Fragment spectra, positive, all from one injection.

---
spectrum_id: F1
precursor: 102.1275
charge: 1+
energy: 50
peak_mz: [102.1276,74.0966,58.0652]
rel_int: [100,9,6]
assignment: ["precursor","C4H12N+ loss of C2H4","C3H8N+ loss of C3H8"]
Interpretation: Likely formula C6H15N ([M+H]+, ion C6H16N+). Observed at 11.4 min.
Chance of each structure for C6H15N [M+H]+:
- Triethylamine, CCN(CC)CC: 50%
- something else: 50%

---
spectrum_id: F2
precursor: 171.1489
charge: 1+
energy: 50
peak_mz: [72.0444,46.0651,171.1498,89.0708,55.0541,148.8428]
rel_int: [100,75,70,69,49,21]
assignment: ["C3H6NO+ loss of C6H13N","C2H8N+ loss of C7H11NO","precursor","C3H9N2O+ loss of C6H10","C4H7+ loss of C5H12N2O",null]
Interpretation: Best structure, with high confidence: 3-Cyclohexyl-1,1-dimethylurea, CN(C)C(=O)NC1CCCCC1 (C9H18N2O, [M+H]+). Observed at 11.4 min.
Chance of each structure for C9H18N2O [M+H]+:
- 3-Cyclohexyl-1,1-dimethylurea, CN(C)C(=O)NC1CCCCC1: 91%
- something else: 9%

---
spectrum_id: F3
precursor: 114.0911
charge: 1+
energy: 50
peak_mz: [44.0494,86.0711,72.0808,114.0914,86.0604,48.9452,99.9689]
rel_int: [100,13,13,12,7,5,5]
assignment: ["C2H6N+ loss of C4H6O",null,"C4H10N+ loss of C2H2O","precursor","C4H8NO+ loss of C2H4",null,null]
Interpretation: The ion is C6H12NO+. Observed at 11.4 min.

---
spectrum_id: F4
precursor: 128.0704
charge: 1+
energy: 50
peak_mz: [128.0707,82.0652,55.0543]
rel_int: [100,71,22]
assignment: ["precursor","C5H8N+ loss of CH2O2","C4H7+ loss of C2H3NO2"]
Interpretation: The ion is C6H10NO2+. Observed at 11.4 min.
Chance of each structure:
- O=C(O)C1=NCCCC1 as [M+H]+: 31%
- Isoguvacine, O=C(O)C1=CCNCC1 as [M+H]+: 7%
- O=C(O)C1CCC(O)CN1 as [M+H-H2O]+: 4%
- 4-Methylene-proline, C=C1CNC(C(=O)O)C1 as [M+H]+: 4%
- something else: 54%

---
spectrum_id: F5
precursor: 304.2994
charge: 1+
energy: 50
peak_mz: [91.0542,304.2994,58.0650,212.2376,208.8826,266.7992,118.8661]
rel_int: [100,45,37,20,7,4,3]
assignment: ["C7H7+","precursor","C3H8N+","C14H30N+ loss of C7H8",null,null,null]
Interpretation: The ion is C21H38N+. Observed at 11.5 min.

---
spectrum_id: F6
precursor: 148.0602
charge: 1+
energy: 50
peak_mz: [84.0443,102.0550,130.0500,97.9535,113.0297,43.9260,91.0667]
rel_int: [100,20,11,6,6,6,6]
assignment: ["C4H6NO+ loss of CH2O2 + H2O","C4H8NO2+ loss of CH2O2","C5H8NO3+ loss of H2O",null,null,null,null]
Interpretation: Best structure, with high confidence: glutamic acid, NC(CCC(=O)O)C(=O)O (C5H9NO4, [M+H]+). Observed at 11.5 min.
Chance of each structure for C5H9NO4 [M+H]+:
- glutamic acid, NC(CCC(=O)O)C(=O)O: 91%
- something else: 9%

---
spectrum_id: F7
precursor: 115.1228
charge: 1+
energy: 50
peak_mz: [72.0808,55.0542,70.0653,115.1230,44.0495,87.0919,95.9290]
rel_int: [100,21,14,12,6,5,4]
assignment: ["C4H10N+ loss of C2H5N","C4H7+ loss of C2H8N2","C4H8N+ loss of C2H7N","precursor","C2H6N+ loss of C4H9N","C4H11N2+ loss of C2H4",null]
Interpretation: Likely formula C6H14N2 ([M+H]+, ion C6H15N2+). Observed at 11.5 min.
Chance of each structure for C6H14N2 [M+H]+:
- 2,4,5-trimethylimidazolidine, CC1NC(C)C(C)N1: 5%
- 2-methyl-1,3-diazepane, CC1NCCCCN1: 4%
- N'-ethenylbutane-1,4-diamine, C=CNCCCCN: 4%
- 2-(aziridin-1-yl)-2-methylpropan-1-amine, CC(C)(CN)N1CC1: 3%
- something else: 84%

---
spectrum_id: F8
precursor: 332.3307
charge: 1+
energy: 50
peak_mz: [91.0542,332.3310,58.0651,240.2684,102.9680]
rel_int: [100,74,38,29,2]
assignment: ["C7H7+","precursor","C3H8N+","C16H34N+ loss of C7H8",null]
Interpretation: The ion is C23H42N+. Observed at 11.5 min.

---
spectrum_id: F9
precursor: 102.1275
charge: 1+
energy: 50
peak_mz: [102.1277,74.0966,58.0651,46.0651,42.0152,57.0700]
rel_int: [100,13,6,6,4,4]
assignment: ["precursor","C4H12N+ loss of C2H4","C3H8N+ loss of C3H8","C2H8N+ loss of C4H8",null,"C4H9+ loss of C2H7N"]
Interpretation: The ion is C6H16N+. Observed at 11.5 min.

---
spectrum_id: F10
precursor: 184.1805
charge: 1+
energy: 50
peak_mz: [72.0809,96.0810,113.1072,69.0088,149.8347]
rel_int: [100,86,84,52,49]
assignment: ["C4H10N+ loss of C6H12N2","C6H10N+ loss of C4H12N2","C6H13N2+ loss of C4H9N",null,null]
Interpretation: The ion is C10H22N3+. Observed at 11.5 min.
Chance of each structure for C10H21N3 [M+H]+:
- N'-(3,4,5,6-tetrahydro-2H-azepin-7-yl)butane-1,4-diamine, NCCCCNC1=NCCCCC1: 12%
- N'-(3-aminobutan-2-yl)-2-ethylbut-2-enimidamide, CC=C(CC)C(N)=NC(C)C(C)N: 3%
- something else: 85%

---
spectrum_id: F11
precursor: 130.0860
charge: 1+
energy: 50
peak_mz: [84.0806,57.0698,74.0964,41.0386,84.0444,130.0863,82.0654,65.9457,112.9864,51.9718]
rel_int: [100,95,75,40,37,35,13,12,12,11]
assignment: ["C5H10N+ loss of CH2O2","C4H9+ loss of C2H3NO2","C4H12N+ loss of C2O2","C3H5+ loss of C3H7NO2","C4H6NO+ loss of C2H6O","precursor","C5H8N+ loss of CH4O2",null,null,null]
Interpretation: Likely formula C6H11NO2 ([M+H]+, ion C6H12NO2+). Observed at 11.5 min.
Chance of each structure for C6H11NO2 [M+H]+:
- Pipecolic acid, O=C(O)C1CCCCN1: 21%
- 2-imino-4-methylpentanoic acid, CC(C)CC(=N)C(=O)O: 3%
- something else: 76%

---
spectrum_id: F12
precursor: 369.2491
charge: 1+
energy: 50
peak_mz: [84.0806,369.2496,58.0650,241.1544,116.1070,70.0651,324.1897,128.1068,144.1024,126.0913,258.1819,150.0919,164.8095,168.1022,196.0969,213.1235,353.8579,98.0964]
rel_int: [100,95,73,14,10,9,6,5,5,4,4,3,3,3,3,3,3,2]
assignment: ["C5H10N+","precursor","C3H8N+","C12H21N2O3+ loss of C6H12N2O","C6H14NO+","C4H8N+",null,"C7H14NO+","C7H14NO2+","C7H12NO+",null,null,null,null,null,null,null,null]
Interpretation: Best ion formula, uncertain: C18H33N4O4+. Observed at 11.5 min.

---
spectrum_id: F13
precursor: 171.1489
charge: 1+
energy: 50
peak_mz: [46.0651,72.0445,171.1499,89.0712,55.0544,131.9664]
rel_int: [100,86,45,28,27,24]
assignment: ["C2H8N+ loss of C7H11NO","C3H6NO+ loss of C6H13N","precursor","C3H9N2O+ loss of C6H10","C4H7+ loss of C5H12N2O",null]
Interpretation: Likely formula C9H18N2O ([M+H]+, ion C9H19N2O+). Observed at 11.5 min.
Chance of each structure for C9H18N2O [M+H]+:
- 3-Cyclohexyl-1,1-dimethylurea, CN(C)C(=O)NC1CCCCC1: 31%
- something else: 69%

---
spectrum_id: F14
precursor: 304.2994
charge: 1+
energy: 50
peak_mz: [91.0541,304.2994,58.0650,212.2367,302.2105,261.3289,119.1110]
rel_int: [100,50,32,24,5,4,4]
assignment: ["C7H7+","precursor","C3H8N+","C14H30N+ loss of C7H8",null,null,null]
Interpretation: The ion is C21H38N+. Likely class: Benzene and substituted derivatives. Observed at 11.5 min.

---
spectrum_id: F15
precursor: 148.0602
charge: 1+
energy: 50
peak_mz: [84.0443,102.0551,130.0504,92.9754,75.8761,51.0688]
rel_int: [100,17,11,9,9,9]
assignment: ["C4H6NO+ loss of CH2O2 + H2O","C4H8NO2+ loss of CH2O2","C5H8NO3+ loss of H2O",null,null,null]
Interpretation: Best structure, with high confidence: glutamic acid, NC(CCC(=O)O)C(=O)O (C5H9NO4, [M+H]+). Observed at 11.5 min.
Chance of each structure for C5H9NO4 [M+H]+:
- glutamic acid, NC(CCC(=O)O)C(=O)O: 91%
- something else: 9%

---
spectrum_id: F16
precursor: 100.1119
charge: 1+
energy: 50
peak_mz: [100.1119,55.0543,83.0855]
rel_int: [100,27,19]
assignment: ["precursor","C4H7+ loss of C2H7N","C6H11+ loss of NH3"]
Interpretation: The ion is C6H14N+. Observed at 11.5 min.

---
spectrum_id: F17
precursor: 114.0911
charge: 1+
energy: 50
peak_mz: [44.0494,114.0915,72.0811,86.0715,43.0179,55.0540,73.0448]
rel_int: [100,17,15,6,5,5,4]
assignment: ["C2H6N+ loss of C4H6O","precursor","C4H10N+ loss of C2H2O",null,"C2H3O+ loss of C4H9N","C4H7+ loss of C2H5NO",null]
Interpretation: The ion is C6H12NO+. Observed at 11.5 min.

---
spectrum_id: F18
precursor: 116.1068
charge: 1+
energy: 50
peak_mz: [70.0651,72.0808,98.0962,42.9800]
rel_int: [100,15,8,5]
assignment: ["C4H8N+ loss of C2H6O","C4H10N+ loss of C2H4O","C6H12N+ loss of H2O",null]
Interpretation: The ion is C6H14NO+. Observed at 11.5 min.

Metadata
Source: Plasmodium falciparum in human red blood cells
Mass spectrometer: Thermo Orbitrap Exploris 240
Sample metadata: material: red blood cells; health: infected; strain: PfD7-GFP; time: 8 h; treatment: vehicle (DMSO); chromatography: HILIC; Atlantis Premier BEH Z-HILIC (100 x 2.1mm, 1.7um)
Data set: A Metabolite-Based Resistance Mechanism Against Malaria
